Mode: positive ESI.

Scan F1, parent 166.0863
{65.0394, 0.035}  {92.0497, 0.042}[C6H6N+ (C3H6O2 lost)]  {103.0547, 0.036}  {107.0496, 0.023}  {110.0967, 0.063}[C7H12N+ (C2O2 lost)]
{116.9654, 0.020}  {118.0865, 0.105}  {120.0810, 1.000}[C8H10N+ (CH2O2 lost)]  {131.0489, 0.022}  {132.9610, 0.021}
{139.9822, 0.026}  {142.9668, 0.041}  {148.0392, 0.122}  {166.0872, 0.053}[C9H12NO2+ precursor]
-> The ion is C9H12NO2+. Class: Carboxylic acids and derivatives. Estimated probability 1.00. RT 297 s.

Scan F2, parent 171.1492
{55.0549, 0.107}[C4H7+]  {71.0499, 0.028}  {72.0450, 0.922}[C3H6NO+ (C6H13N lost)]  {83.0860, 0.266}[C6H11+ (C3H8N2O lost)]  {89.0714, 1.000}[C3H9N2O+ (C6H10 lost)]
{148.9770, 0.022}  {171.1493, 0.864}[C9H19N2O+ precursor]
-> Likely formula C9H18N2O ([M+H]+, ion C9H19N2O+). Estimated probability 0.90. RT 299 s.
Structure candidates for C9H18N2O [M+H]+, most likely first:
- 3-Cyclohexyl-1,1-dimethylurea, CN(C)C(=O)NC1CCCCC1 (0.28)
- other (0.72)

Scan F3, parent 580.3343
{70.0659, 0.097}[C4H8N+]  {72.0814, 0.050}[C4H10N+]  {86.0969, 1.000}[C5H12N+]  {87.0559, 0.049}[C3H7N2O+]  {120.0812, 0.123}[C8H10N+]
{136.0761, 0.095}[C8H10NO+]  {162.0919, 0.044}[C10H12NO+]  {173.1299, 0.036}  {199.1801, 0.064}[C11H23N2O+]  {207.1125, 0.555}[C11H15N2O2+]
{207.1343, 0.028}  {227.1759, 0.047}[C12H23N2O2+]  {232.8961, 0.032}  {235.1078, 0.347}[C12H15N2O3+]  {252.0311, 0.027}
{314.8806, 0.030}  {348.1924, 0.085}[C18H26N3O4+]  {390.4783, 0.035}
-> Likely formula C28H45N5O8 ([M+H]+, ion C28H46N5O8+). Estimated probability 0.93. RT 315 s.

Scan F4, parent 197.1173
{57.0341, 0.031}  {67.0547, 0.038}  {71.0496, 0.055}  {79.0547, 0.041}[C6H7+]  {81.0703, 0.055}[C6H9+]
{85.0654, 0.039}  {91.0546, 0.047}[C7H7+]  {93.0704, 0.154}[C7H9+]  {95.0494, 0.040}[C6H7O+]  {95.0861, 0.062}[C7H11+]
{97.0648, 0.052}  {105.0704, 0.083}[C8H9+ (C3H8O3 lost)]  {107.0859, 0.492}[C8H11+ (C3H6O3 lost)]  {109.0648, 0.035}[C7H9O+ (C4H8O2 lost)]  {109.1017, 0.062}[C8H13+ (C3H4O3 lost)]
{119.0859, 0.077}[C9H11+ (C2H6O3 lost)]  {121.0646, 0.050}[C8H9O+ (C3H8O2 lost)]  {121.1015, 0.032}  {123.1169, 0.028}[C9H15+ (C2H2O3 lost)]  {133.1013, 0.485}[C10H13+ (CH2O2 + H2O lost)]
{135.1170, 0.510}[C10H15+ (CH2O3 lost)]  {137.0595, 0.029}[C8H9O2+ (C3H8O lost)]  {137.0958, 0.048}[C9H13O+ (C2H4O2 lost)]  {151.1114, 0.054}[C10H15O+ (CH2O2 lost)]  {161.0963, 0.305}[C11H13O+ (2 H2O lost)]
{179.1067, 1.000}[C11H15O2+ (H2O lost)]  {179.1429, 0.030}  {197.1169, 0.569}[C11H17O3+ precursor]
-> Neutral formula C11H16O3 ([M+H]+); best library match Loliolide, SMILES CC1(C)CC(O)CC2(C)OC(=O)C=C12. (Benzofurans). RT 317 s.

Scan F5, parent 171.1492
{55.0550, 0.093}[C4H7+]  {72.0450, 0.794}[C3H6NO+ (C6H13N lost)]  {83.0861, 0.244}[C6H11+ (C3H8N2O lost)]  {86.0970, 0.026}  {89.0715, 1.000}[C3H9N2O+ (C6H10 lost)]
{156.0935, 0.033}  {171.1493, 0.869}[C9H19N2O+ precursor]
-> Likely formula C9H18N2O ([M+H]+, ion C9H19N2O+). Estimated probability 0.90. RT 319 s.
Structure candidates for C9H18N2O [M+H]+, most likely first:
- 3-Cyclohexyl-1,1-dimethylurea, CN(C)C(=O)NC1CCCCC1 (0.28)
- other (0.72)

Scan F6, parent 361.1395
{86.0970, 0.030}  {120.0810, 0.034}  {152.0709, 0.027}  {178.0864, 0.049}[C10H12NO2+]  {185.1074, 0.047}[C12H13N2+]
{199.1227, 0.112}[C13H15N2+]  {200.0942, 0.114}[C12H12N2O+•]  {213.1024, 0.084}[C13H13N2O+]  {214.1100, 0.030}  {227.1179, 0.154}[C14H15N2O+]
{228.0898, 0.035}  {241.0965, 0.064}  {255.1128, 0.482}[C15H15N2O2+]  {271.1078, 0.037}  {273.1234, 1.000}[C15H17N2O3+ (C3H4O3 lost)]
{283.1077, 0.348}[C16H15N2O3+ (C2H6O3 lost)]  {297.1232, 0.022}  {301.1182, 0.497}[C16H17N2O4+ (C2H4O2 lost)]  {303.1795, 0.027}  {315.1339, 0.085}[C17H19N2O4+ (CH2O2 lost)]
{333.1451, 0.108}[C17H21N2O5+ (CO lost)]  {343.1276, 0.063}  {361.1387, 0.118}[C18H21N2O6+ precursor]
-> Likely formula C18H20N2O6 ([M+H]+, ion C18H21N2O6+). Estimated probability 0.96. RT 321 s.
Structure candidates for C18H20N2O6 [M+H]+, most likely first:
- CC1=C(CCC(=O)O)C(=Cc2[nH]c(C=O)c(C)c2CCC(=O)O)NC1=O (in silico) (0.09)
- Cc1c(-c2[nH]c(C=O)c(CCC(=O)O)c2C)[nH]c(C=O)c1CCC(=O)O (in silico) (0.03)
- Cc1c(C=O)[nH]c(-c2[nH]c(C=O)c(C)c2CCC(=O)O)c1CCC(=O)O (in silico) (0.03)
- other (0.85)

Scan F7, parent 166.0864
{79.0546, 0.029}  {93.0701, 0.034}  {103.0544, 0.035}  {118.0864, 0.062}  {120.0810, 0.518}[C8H10N+ (CH2O2 lost)]
{138.0910, 0.022}  {139.9822, 0.024}  {148.0757, 1.000}[C9H10NO+ (H2O lost)]  {166.0863, 0.653}[C9H12NO2+ precursor]
-> The ion is C9H12NO2+. Estimated probability 1.00. RT 321 s.

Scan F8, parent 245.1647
{69.0705, 0.092}  {70.0658, 0.026}  {86.0970, 0.393}[C5H12N+]  {105.0703, 0.059}[C8H9+]  {115.0546, 0.032}[C9H7+]
{117.0577, 0.031}  {120.0811, 0.061}  {130.0654, 0.060}[C9H8N+]  {132.0809, 1.000}[C9H10N+]  {177.1024, 0.118}
{188.1436, 0.044}[C13H18N+ (C2H3NO lost)]  {245.1649, 0.123}[C15H21N2O+ precursor]
-> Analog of Praziquanamine (O=C1CNCC2c3ccccc3CCN12); mass difference +42.0470, +C3H6. Likely C15H20N2O, observed as [M+H]+. The scaffold is a hypothesis. RT 326 s.

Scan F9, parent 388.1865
{69.0705, 0.044}[C5H9+]  {86.0970, 0.594}[C5H12N+]  {105.0703, 0.031}  {120.0810, 0.027}  {130.0653, 0.044}[C9H8N+]
{132.0809, 0.834}[C9H10N+]  {160.0756, 0.025}  {177.1023, 0.123}[C10H13N2O+]  {188.1434, 0.104}[C13H18N+]  {245.1648, 1.000}[C15H21N2O+]
{273.1599, 0.047}[C16H21N2O2+]  {388.1866, 0.025}[C20H26N3O5+ precursor]
-> Best formula C20H25N3O5 as [M+H]+; not identified further. RT 327 s.

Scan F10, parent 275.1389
{81.0703, 0.063}[C6H9+]  {94.0658, 0.064}[C6H8N+]  {99.0557, 0.055}[C4H7N2O+]  {119.0860, 0.047}[C9H11+]  {121.1013, 0.055}[C9H13+]
{122.0600, 0.212}[C7H8NO+]  {124.0759, 0.064}[C7H10NO+]  {126.0917, 0.097}[C7H12NO+]  {136.0756, 0.052}[C8H10NO+]  {138.0915, 0.047}[C8H12NO+]
{150.0549, 0.226}[C8H8NO2+]  {154.0862, 0.207}[C8H12NO2+]  {171.1168, 0.048}[C13H15+]  {201.1015, 0.064}  {205.9927, 0.123}
{212.1077, 0.135}[C14H14NO+ (CH5NO2 lost)]  {214.1240, 0.048}[C14H16NO+ (CH3NO2 lost)]  {217.1335, 0.090}[C13H17N2O+ (C2H2O2 lost)]  {224.0028, 0.213}  {228.0885, 0.233}
{229.0974, 0.316}[C13H13N2O2+ (C2H6O lost)]  {229.1331, 0.209}  {242.1048, 0.396}[C14H14N2O2+•]  {245.1292, 0.210}[C14H17N2O2+ (CH2O lost)]  {247.1446, 0.251}[C14H19N2O2+ (CO lost)]
{252.0362, 0.070}  {257.1282, 1.000}[C15H17N2O2+ (H2O lost)]  {275.1392, 0.696}[C15H19N2O3+ precursor]
-> The ion is C15H19N2O3+. Estimated probability 0.98. RT 330 s.

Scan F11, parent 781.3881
{70.0294, 0.064}[C3H4NO+]  {70.0657, 1.000}[C4H8N+]  {83.0609, 0.105}[C4H7N2+]  {84.0449, 0.216}[C4H6NO+]  {86.0969, 0.176}[C5H12N+]
{87.0559, 0.237}[C3H7N2O+]  {101.0711, 0.175}[C4H9N2O+]  {120.0815, 0.088}[C8H10N+]  {129.0660, 0.091}[C5H9N2O2+]  {136.0759, 0.458}[C8H10NO+]
{141.0657, 0.065}[C6H9N2O2+]  {195.0763, 0.099}[C9H11N2O3+]  {196.1446, 0.265}[C10H18N3O+]  {197.1284, 0.333}[C10H17N2O2+]  {214.1553, 0.179}[C10H20N3O2+]
{224.1396, 0.159}[C11H18N3O2+]  {225.1230, 0.233}[C11H17N2O3+]  {233.1284, 0.559}[C13H17N2O2+]  {242.1500, 0.224}[C11H20N3O3+]  {261.1235, 0.257}[C14H17N2O3+]
{271.1077, 0.062}[C15H15N2O3+]  {329.1490, 0.138}[C16H19N5O3+•]  {338.1817, 0.167}[C14H28NO8+]  {339.1671, 0.168}[C15H23N4O5+]  {356.1935, 0.141}[C15H26N5O5+]
{358.1395, 0.077}  {375.1666, 0.058}  {426.2028, 0.198}[C23H28N3O5+]
-> Likely formula C38H52N8O10 ([M+H]+, ion C38H53N8O10+). Estimated probability 0.93. RT 334 s.

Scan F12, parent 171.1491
{55.0551, 0.104}[C4H7+]  {69.0704, 0.055}[C5H9+]  {72.0450, 0.896}[C3H6NO+ (C6H13N lost)]  {75.0559, 0.051}[C2H7N2O+ (C7H12 lost)]  {83.0861, 0.258}[C6H11+ (C3H8N2O lost)]
{86.0969, 0.319}[C5H12N+ (C4H7NO lost)]  {89.0714, 1.000}[C3H9N2O+ (C6H10 lost)]  {143.0853, 0.027}  {143.1180, 0.060}[C7H15N2O+ (C2H4 lost)]  {156.0934, 0.036}
{171.1493, 0.840}[C9H19N2O+ precursor]
-> Likely formula C9H18N2O ([M+H]+, ion C9H19N2O+). Estimated probability 0.93. RT 336 s.
Structure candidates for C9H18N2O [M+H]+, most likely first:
- 3-Cyclohexyl-1,1-dimethylurea, CN(C)C(=O)NC1CCCCC1 (0.37)
- other (0.63)

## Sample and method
Sample origin: Mastigocladus laminosus SAG 4.840
Instrument: Q Exactive HF
Extract: solid phase extraction
Material: culture supernatant
Setting: shaking flask culture
Study: Non-targeted metabolomics with extracts of 20 cyanobacterial strains - contribution to microbeMASST
